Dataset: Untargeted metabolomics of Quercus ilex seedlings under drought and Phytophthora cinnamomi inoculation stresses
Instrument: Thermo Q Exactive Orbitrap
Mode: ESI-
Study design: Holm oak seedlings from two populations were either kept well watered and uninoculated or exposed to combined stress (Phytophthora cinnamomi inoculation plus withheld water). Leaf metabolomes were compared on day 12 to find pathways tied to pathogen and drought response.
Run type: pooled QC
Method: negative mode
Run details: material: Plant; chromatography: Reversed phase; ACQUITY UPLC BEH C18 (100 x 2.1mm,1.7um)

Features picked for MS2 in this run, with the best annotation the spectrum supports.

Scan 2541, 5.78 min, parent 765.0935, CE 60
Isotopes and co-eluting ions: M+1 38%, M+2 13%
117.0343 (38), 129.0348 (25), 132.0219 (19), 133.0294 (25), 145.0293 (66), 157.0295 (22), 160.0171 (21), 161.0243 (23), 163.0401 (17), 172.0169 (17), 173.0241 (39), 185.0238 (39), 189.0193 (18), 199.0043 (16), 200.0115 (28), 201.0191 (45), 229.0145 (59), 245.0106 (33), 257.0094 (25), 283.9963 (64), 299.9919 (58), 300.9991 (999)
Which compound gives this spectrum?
C35H25O20-; most likely C35H26O20 as [M-H]-. No structure assigned. Class: Tannins. Estimated probability 0.92.
Annotated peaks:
- 145.0293 = C9H5O2-

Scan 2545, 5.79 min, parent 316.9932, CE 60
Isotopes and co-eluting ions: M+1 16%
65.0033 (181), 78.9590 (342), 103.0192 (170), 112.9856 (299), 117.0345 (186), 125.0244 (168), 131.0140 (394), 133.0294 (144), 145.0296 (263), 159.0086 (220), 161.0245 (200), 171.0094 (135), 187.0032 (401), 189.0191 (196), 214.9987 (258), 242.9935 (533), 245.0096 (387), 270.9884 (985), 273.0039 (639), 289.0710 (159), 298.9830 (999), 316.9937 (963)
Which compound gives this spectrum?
Ion formula C14H5O9-; adduct and structure open. Estimated probability 0.99.

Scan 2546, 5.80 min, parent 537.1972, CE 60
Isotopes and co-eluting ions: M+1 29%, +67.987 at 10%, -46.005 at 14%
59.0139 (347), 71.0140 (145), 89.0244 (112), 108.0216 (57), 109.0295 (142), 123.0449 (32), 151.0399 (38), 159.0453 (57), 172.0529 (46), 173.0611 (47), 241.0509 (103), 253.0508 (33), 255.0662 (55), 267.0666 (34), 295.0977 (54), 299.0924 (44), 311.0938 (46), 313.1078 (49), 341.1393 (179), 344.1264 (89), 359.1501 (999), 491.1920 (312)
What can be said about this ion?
Ion formula C26H33O12-; adduct and structure open. Class: Lignan glycosides. Estimated probability 1.00.
Annotated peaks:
- 59.0139 = C2H3O2-
- 71.0140 = C3H3O2-
- 89.0244 = C3H5O3-
- 109.0295 = C6H5O2-
- 159.0453 = C10H7O2-
- 173.0611 = C11H9O2-
- 241.0509 = C14H9O4-
- 255.0662 = C15H11O4-
- 295.0977 = C18H15O4-
- 299.0924 = C17H15O5-
- 313.1078 = C18H17O5-
- 341.1393 = C20H21O5-
- 359.1501 = C20H23O6-
- 491.1920 = C25H31O10- loss of CH2O2

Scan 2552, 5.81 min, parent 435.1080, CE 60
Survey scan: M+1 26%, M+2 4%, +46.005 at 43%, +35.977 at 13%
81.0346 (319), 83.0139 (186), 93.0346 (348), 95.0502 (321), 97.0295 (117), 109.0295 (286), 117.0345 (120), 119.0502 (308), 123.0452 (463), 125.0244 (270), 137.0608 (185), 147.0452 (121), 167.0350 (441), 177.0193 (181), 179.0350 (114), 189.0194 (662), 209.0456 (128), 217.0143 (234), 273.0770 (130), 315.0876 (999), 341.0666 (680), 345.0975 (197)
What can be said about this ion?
C24H19O8-; most likely C24H20O8 as [M-H]-. No structure assigned. Estimated probability 0.98.
Annotated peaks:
- 81.0346 = C5H5O-
- 83.0139 = C4H3O2-
- 93.0346 = C6H5O-
- 95.0502 = C6H7O-
- 97.0295 = C5H5O2-
- 109.0295 = C6H5O2-
- 117.0345 = C8H5O-
- 119.0502 = C8H7O-
- 123.0452 = C7H7O2-
- 125.0244 = C6H5O3-
- 137.0608 = C8H9O2-
- 147.0452 = C9H7O2-
- 167.0350 = C8H7O4-
- 177.0193 = C9H5O4-
- 179.0350 = C9H7O4-
- 209.0456 = C10H9O5-
- 273.0770 = C15H13O5-
- 315.0876 = C17H15O6-
- 341.0666 = C18H13O7- loss of C6H6O

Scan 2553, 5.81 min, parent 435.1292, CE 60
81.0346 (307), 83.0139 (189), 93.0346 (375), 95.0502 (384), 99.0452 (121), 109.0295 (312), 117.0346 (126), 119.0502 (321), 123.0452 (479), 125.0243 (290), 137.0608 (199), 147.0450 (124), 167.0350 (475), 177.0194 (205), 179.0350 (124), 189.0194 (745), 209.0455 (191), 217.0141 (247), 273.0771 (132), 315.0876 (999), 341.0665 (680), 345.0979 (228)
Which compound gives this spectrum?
[M-H]- of C21H24O10. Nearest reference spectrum Nothofagin, O=C(CCc1ccc(O)cc1)c1c(O)cc(O)c(C2OC(CO)C(O)C(O)C2O)c1O; the fit is partial, so an isomer is as likely.
Annotated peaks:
- 81.0346 = C5H5O-
- 83.0139 = C4H3O2-
- 93.0346 = C6H5O-
- 95.0502 = C6H7O-
- 99.0452 = C5H7O2-
- 119.0502 = C8H7O-
- 123.0452 = C7H7O2-
- 125.0243 = C6H5O3-
- 137.0608 = C8H9O2-
- 147.0450 = C9H7O2-
- 167.0350 = C8H7O4-
- 179.0350 = C9H7O4-
- 209.0455 = C10H9O5-
- 273.0771 = C15H13O5-
- 315.0876 = C17H15O6-
- 345.0979 = C18H17O7- loss of C3H6O3

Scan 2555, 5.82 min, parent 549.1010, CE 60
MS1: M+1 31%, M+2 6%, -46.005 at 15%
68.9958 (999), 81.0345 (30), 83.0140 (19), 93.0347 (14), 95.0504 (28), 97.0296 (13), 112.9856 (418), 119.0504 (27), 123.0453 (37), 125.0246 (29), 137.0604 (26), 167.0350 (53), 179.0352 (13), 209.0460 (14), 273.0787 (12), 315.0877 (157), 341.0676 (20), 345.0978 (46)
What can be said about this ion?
Ion formula C26H20F3O10-; adduct and structure open. This ion alone may not settle the call. Estimated probability 0.96.
Annotated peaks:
- 68.9958 = CF3-
- 112.9856 = C2F3O2-
- 167.0350 = C8H7O4-
- 345.0978 = C18H17O7-

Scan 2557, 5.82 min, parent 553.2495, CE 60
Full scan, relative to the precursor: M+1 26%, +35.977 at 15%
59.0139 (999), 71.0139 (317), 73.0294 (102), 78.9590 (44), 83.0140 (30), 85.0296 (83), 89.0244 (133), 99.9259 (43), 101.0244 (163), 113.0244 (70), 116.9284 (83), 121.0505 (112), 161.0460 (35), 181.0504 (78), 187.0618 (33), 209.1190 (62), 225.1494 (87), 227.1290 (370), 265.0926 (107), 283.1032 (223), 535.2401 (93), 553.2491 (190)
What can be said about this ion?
Ion formula C24H41O14-; adduct and structure open. Estimated probability 0.99.
Annotated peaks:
- 59.0139 = C2H3O2-
- 71.0139 = C3H3O2-
- 73.0294 = C3H5O2-
- 85.0296 = C4H5O2-
- 89.0244 = C3H5O3-
- 101.0244 = C4H5O3-
- 113.0244 = C5H5O3-
- 121.0505 = C4H9O4-
- 181.0504 = C9H9O4-
- 209.1190 = C12H17O3-
- 225.1494 = C13H21O3-
- 227.1290 = C12H19O4-
- 265.0926 = C10H17O8-
- 283.1032 = C10H19O9-
- 535.2401 = C24H39O13- loss of H2O
- 553.2491 = C24H41O14- (precursor)

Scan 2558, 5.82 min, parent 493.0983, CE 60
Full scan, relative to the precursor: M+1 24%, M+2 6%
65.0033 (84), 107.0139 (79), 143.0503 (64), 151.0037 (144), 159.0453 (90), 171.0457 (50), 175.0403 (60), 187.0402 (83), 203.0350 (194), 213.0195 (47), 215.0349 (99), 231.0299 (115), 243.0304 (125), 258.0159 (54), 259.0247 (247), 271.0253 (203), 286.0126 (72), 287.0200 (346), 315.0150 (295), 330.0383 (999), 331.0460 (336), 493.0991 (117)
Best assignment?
Level 3: related to the [M-H]- ion of Myricetin-3-O-galactoside, O=c1c(OC2OC(CO)C(O)C(O)C2O)c(-c2cc(O)c(O)c(O)c2)oc2cc(O)cc(O)c12, with +CH2 (+14.0157 Da). Likely C22H22O13, observed as [M-H]-. Suggests one more CH2 (methylated form or homolog). The formula is firmer than the structure.
Annotated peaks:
- 65.0033 = C4HO-
- 143.0503 = C10H7O-
- 159.0453 = C10H7O2-
- 171.0457 = C11H7O2-
- 175.0403 = C10H7O3-
- 187.0402 = C11H7O3-
- 203.0350 = C11H7O4-
- 215.0349 = C12H7O4-
- 231.0299 = C12H7O5-
- 243.0304 = C13H7O5-
- 259.0247 = C13H7O6-
- 330.0383 = C16H10O8-•
- 331.0460 = C16H11O8-
- 493.0991 = C22H21O13- (precursor)

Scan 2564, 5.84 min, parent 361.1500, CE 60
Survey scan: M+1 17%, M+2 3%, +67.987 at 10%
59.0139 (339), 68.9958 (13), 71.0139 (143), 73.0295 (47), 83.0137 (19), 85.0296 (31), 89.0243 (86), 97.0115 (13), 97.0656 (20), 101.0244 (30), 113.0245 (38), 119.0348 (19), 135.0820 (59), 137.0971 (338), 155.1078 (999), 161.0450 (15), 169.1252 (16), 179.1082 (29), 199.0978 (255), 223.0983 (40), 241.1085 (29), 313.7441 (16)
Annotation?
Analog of Deoxyloganic acid (Not validated) (CC1CCC2C(C(=O)O)=COC(OC3OC(CO)C(O)C(O)C3O)C12); mass difference +2.0157, +H2. Formula C16H26O9, [M-H]-. The link is tentative.
Annotated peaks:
- 59.0139 = C2H3O2-
- 71.0139 = C3H3O2-
- 73.0295 = C3H5O2-
- 83.0137 = C4H3O2-
- 85.0296 = C4H5O2-
- 89.0243 = C3H5O3-
- 101.0244 = C4H5O3-
- 113.0245 = C5H5O3-
- 119.0348 = C4H7O4-
- 135.0820 = C9H11O-
- 137.0971 = C9H13O-
- 155.1078 = C9H15O2-
- 161.0450 = C6H9O5-
- 179.1082 = C11H15O2-
- 199.0978 = C10H15O4-
- 223.0983 = C12H15O4-

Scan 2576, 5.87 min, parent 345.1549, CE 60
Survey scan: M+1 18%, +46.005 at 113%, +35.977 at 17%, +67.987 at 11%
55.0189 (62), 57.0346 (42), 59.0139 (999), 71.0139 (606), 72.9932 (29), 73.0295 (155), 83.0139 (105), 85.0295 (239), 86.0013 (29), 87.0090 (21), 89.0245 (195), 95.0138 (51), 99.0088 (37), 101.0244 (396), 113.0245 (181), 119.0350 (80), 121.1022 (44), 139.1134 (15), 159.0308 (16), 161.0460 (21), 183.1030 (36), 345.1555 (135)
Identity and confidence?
C16H25O8-; most likely C16H26O8 as [M-H]-. No structure assigned. Estimated probability 0.99.
Annotated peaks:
- 55.0189 = C3H3O-
- 57.0346 = C3H5O-
- 59.0139 = C2H3O2-
- 71.0139 = C3H3O2-
- 73.0295 = C3H5O2-
- 83.0139 = C4H3O2-
- 85.0295 = C4H5O2-
- 89.0245 = C3H5O3-
- 95.0138 = C5H3O2-
- 101.0244 = C4H5O3-
- 113.0245 = C5H5O3-
- 119.0350 = C4H7O4-
- 121.1022 = C9H13-
- 345.1555 = C16H25O8- (precursor)

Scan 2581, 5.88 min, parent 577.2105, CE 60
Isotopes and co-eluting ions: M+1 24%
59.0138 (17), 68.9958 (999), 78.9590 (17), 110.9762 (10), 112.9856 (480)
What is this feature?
Ion formula C23H38NaO15-; adduct and structure open. This ion alone may not settle the call. Estimated probability 0.98.
Annotated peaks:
- 68.9958 = CH2NaO2-
- 112.9856 = C2H2NaO4-

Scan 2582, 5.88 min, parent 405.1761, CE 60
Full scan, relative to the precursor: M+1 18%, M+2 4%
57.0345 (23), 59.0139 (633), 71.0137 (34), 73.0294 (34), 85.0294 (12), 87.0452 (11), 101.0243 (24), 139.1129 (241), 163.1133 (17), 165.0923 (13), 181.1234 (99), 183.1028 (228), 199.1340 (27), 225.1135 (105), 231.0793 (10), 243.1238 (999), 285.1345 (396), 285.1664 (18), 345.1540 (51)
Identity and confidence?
Ion formula C18H29O10-; adduct and structure open. Estimated probability 1.00.
Annotated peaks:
- 59.0139 = C2H3O2-
- 139.1129 = C9H15O-
- 181.1234 = C11H17O2-
- 183.1028 = C10H15O3-
- 225.1135 = C12H17O4-
- 243.1238 = C12H19O5-
- 285.1345 = C14H21O6-

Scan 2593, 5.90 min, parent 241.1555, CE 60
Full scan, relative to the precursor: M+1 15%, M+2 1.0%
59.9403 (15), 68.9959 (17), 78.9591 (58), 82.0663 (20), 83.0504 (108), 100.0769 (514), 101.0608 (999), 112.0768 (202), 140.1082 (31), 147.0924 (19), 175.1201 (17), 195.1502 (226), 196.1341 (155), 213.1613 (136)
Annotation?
Ion formula C12H21N2O3-; adduct and structure open. Estimated probability 0.97.
Annotated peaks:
- 83.0504 = C5H7O-
- 100.0769 = C5H10NO-
- 101.0608 = C5H9O2-
- 112.0768 = C6H10NO-
- 195.1502 = C11H19N2O- loss of CH2O2
- 196.1341 = C11H18NO2- loss of CH3NO
- 213.1613 = C11H21N2O2- loss of CO

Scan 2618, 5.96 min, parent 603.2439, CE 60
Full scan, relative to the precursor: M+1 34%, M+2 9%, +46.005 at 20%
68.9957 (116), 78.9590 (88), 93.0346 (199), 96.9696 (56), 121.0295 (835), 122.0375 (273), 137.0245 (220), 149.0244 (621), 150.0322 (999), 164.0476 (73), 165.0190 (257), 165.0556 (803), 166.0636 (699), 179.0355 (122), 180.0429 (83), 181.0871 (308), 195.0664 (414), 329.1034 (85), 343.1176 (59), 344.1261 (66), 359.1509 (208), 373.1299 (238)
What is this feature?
C31H39O12-; most likely C31H40O12 as [M-H]-. No structure assigned. Estimated probability 0.97.
Ranked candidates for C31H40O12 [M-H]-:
- COc1cc(C(O)C(CO)Oc2ccc(C(O)C(CO)Oc3c(OC)cc(CCCO)cc3OC)cc2OC)ccc1O, p=18%
- COc1cc(C(O)C(CO)Oc2c(OC)cc(C(O)C(CO)Oc3ccc(CCCO)cc3OC)cc2OC)ccc1O (in silico), p=11%
- other, p=71%
Annotated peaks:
- 93.0346 = C6H5O-
- 121.0295 = C7H5O2-
- 122.0375 = C7H6O2-•
- 137.0245 = C7H5O3-
- 149.0244 = C8H5O3-
- 150.0322 = C8H6O3-•
- 165.0190 = C8H5O4-
- 165.0556 = C9H9O3-
- 166.0636 = C9H10O3-•
- 179.0355 = C9H7O4-
- 181.0871 = C10H13O3-
- 195.0664 = C10H11O4-
- 329.1034 = C18H17O6-
- 359.1509 = C20H23O6-
- 373.1299 = C20H21O7-

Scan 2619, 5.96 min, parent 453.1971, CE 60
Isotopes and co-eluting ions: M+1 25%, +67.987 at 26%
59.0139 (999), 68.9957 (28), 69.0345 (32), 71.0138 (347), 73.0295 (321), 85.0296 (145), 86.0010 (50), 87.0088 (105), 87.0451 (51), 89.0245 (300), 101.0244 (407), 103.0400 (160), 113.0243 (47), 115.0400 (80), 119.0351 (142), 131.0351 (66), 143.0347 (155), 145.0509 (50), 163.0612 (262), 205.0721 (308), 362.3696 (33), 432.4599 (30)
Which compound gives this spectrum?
Ion formula C19H33O12-; adduct and structure open. Estimated probability 1.00.
Annotated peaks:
- 59.0139 = C2H3O2-
- 71.0138 = C3H3O2-
- 73.0295 = C3H5O2-
- 85.0296 = C4H5O2-
- 87.0088 = C3H3O3-
- 87.0451 = C4H7O2-
- 89.0245 = C3H5O3-
- 101.0244 = C4H5O3-
- 103.0400 = C4H7O3-
- 113.0243 = C5H5O3-
- 115.0400 = C5H7O3-
- 119.0351 = C4H7O4-
- 131.0351 = C5H7O4-
- 143.0347 = C6H7O4-
- 145.0509 = C6H9O4-
- 163.0612 = C6H11O5-
- 205.0721 = C8H13O6-

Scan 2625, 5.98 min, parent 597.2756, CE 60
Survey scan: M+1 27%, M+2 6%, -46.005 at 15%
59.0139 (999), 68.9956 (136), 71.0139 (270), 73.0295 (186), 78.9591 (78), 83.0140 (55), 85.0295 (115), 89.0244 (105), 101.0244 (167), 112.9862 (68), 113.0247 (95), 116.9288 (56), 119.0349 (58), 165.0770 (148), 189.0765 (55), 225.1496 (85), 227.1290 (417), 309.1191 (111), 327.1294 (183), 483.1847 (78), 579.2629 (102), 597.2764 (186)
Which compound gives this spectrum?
Ion formula C26H45O15-; adduct and structure open. Estimated probability 1.00.
Annotated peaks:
- 59.0139 = C2H3O2-
- 71.0139 = C3H3O2-
- 73.0295 = C3H5O2-
- 83.0140 = C4H3O2-
- 85.0295 = C4H5O2-
- 89.0244 = C3H5O3-
- 101.0244 = C4H5O3-
- 113.0247 = C5H5O3-
- 119.0349 = C4H7O4-
- 165.0770 = C6H13O5-
- 189.0765 = C8H13O5-
- 225.1496 = C13H21O3-
- 227.1290 = C12H19O4-
- 309.1191 = C12H21O9-
- 327.1294 = C12H23O10-
- 597.2764 = C26H45O15- (precursor)

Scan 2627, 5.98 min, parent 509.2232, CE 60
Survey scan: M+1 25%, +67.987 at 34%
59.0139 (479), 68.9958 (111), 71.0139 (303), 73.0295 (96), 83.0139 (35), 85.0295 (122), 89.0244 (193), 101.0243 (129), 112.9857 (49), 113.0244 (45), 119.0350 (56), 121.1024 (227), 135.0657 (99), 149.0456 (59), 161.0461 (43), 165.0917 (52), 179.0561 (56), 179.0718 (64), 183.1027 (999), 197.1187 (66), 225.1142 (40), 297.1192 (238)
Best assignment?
Ion formula C22H37O13-; adduct and structure open. Estimated probability 1.00.
Annotated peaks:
- 59.0139 = C2H3O2-
- 71.0139 = C3H3O2-
- 73.0295 = C3H5O2-
- 85.0295 = C4H5O2-
- 89.0244 = C3H5O3-
- 101.0243 = C4H5O3-
- 113.0244 = C5H5O3-
- 119.0350 = C4H7O4-
- 121.1024 = C9H13-
- 135.0657 = C5H11O4-
- 149.0456 = C5H9O5-
- 161.0461 = C6H9O5-
- 165.0917 = C10H13O2-
- 179.0561 = C6H11O6-
- 179.0718 = C10H11O3-
- 183.1027 = C10H15O3-
- 197.1187 = C11H17O3-
- 225.1142 = C12H17O4-
- 297.1192 = C11H21O9-

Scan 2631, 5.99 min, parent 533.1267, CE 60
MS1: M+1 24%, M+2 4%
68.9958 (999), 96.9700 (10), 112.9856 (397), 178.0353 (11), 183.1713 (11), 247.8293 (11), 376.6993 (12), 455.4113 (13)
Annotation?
C23H24F3O11-; most likely C21H24O9 as [M+CF3COO]-. No structure assigned. This ion alone may not settle the call. Estimated probability 0.92.
Annotated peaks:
- 68.9958 = CF3-
- 112.9856 = C2F3O2-

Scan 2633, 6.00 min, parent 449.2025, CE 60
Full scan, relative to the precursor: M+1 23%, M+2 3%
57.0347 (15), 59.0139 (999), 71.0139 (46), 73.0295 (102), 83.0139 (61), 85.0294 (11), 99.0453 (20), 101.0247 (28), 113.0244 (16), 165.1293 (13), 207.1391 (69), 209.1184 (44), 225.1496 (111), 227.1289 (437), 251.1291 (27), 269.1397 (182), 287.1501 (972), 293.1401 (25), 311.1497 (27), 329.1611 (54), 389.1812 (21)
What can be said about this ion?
C20H33O11-; most likely C20H34O11 as [M-H]-. No structure assigned. Estimated probability 0.98.
Annotated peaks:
- 59.0139 = C2H3O2-
- 71.0139 = C3H3O2-
- 73.0295 = C3H5O2-
- 83.0139 = C4H3O2-
- 207.1391 = C13H19O2-
- 209.1184 = C12H17O3-
- 225.1496 = C13H21O3-
- 227.1289 = C12H19O4-
- 269.1397 = C14H21O5-
- 287.1501 = C14H23O6-
- 329.1611 = C16H25O7-

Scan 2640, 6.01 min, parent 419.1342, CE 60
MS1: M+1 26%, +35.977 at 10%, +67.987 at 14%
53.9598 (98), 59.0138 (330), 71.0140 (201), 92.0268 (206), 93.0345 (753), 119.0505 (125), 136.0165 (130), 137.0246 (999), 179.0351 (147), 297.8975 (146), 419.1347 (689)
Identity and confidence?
C21H23O9-; most likely C21H24O9 as [M-H]-. No structure assigned. Estimated probability 0.96.
Ranked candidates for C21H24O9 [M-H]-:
- O=C(OCC1OC(OCCc2ccc(O)cc2)C(O)C(O)C1O)c1ccc(O)cc1 (in silico), p=20%
- O=C(OC1C(OCCc2ccc(O)cc2)OC(CO)C(O)C1O)c1ccc(O)cc1, p=4%
- other, p=76%
Annotated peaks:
- 59.0138 = C2H3O2-
- 71.0140 = C3H3O2-
- 92.0268 = C6H4O-•
- 93.0345 = C6H5O-
- 119.0505 = C8H7O-
- 136.0165 = C7H4O3-•
- 137.0246 = C7H5O3-
- 179.0351 = C9H7O4-
- 419.1347 = C21H23O9- (precursor)
